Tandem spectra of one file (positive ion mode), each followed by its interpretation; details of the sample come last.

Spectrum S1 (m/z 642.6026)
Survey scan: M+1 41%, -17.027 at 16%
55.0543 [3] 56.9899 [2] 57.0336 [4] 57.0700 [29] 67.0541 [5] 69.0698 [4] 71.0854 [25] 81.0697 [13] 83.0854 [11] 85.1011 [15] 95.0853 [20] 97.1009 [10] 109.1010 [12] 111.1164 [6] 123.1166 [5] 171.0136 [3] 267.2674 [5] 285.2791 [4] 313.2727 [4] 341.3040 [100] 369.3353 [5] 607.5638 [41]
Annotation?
Fragment formulas: 607.5638 C39H75O4+, 341.3040 C21H41O3+, 95.0853 C7H11+, 85.1011 C6H13+, 71.0854 C5H11+, 57.0700 C4H9+. DG 18:0_18:0, C39H76O5, [M+NH4]+; diacylglycerol by its class-specific fragments. It comes off at 15.5 min.

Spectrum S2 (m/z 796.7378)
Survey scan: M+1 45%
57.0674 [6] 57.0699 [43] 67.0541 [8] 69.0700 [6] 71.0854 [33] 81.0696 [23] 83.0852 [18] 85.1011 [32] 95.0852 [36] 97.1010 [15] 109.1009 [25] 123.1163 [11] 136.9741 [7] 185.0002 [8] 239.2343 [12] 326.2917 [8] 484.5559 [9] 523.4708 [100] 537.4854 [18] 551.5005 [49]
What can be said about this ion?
Level 3: TG 46:0 | C49H94O6 | [M+NH4]+. It comes off at 15.6 min.

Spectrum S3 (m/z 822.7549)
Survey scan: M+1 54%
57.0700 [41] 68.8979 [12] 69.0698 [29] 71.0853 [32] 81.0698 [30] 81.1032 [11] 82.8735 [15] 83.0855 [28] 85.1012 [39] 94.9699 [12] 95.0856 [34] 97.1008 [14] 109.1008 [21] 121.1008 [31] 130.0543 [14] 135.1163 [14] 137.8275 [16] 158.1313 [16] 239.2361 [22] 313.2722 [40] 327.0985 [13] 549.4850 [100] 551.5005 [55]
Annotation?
Assigned ions: 551.5005 C35H67O4+, 549.4850 C35H65O4+, 313.2722 C19H37O3+, 95.0856 C7H11+, 85.1012 C6H13+, 57.0700 C4H9+. [M+NH4]+ of TG 48:1, C51H96O6 (rule-based lipid annotation). Sum composition; the individual chains are not resolved. It comes off at 17.0 min.

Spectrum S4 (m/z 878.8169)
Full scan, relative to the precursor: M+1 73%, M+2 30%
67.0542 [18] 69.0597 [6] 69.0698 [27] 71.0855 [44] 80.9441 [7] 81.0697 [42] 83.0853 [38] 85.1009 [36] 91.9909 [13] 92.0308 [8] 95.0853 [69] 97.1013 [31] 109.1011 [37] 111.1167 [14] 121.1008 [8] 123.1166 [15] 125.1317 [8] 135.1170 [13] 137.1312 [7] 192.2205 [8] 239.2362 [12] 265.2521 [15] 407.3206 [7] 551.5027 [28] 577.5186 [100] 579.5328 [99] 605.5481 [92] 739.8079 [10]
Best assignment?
Assigned ions: 605.5481 C39H73O4+, 579.5328 C37H71O4+, 577.5186 C37H69O4+, 95.0853 C7H11+, 81.0697 C6H9+, 71.0855 C5H11+. Lipid: TG 52:1 (C55H104O6, [M+NH4]+). Only the total of carbons and double bonds is known. It comes off at 17.2 min.

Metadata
Organism or sample type: Homo sapiens
Mass spectrometer: Thermo Q Exactive Orbitrap
This injection: material: lung cancer cells; time: 24 hours; strain: A549; method: reversed phase C18, positive mode; treatment: 13C3 serine tracer; genotype: wild type
Dataset: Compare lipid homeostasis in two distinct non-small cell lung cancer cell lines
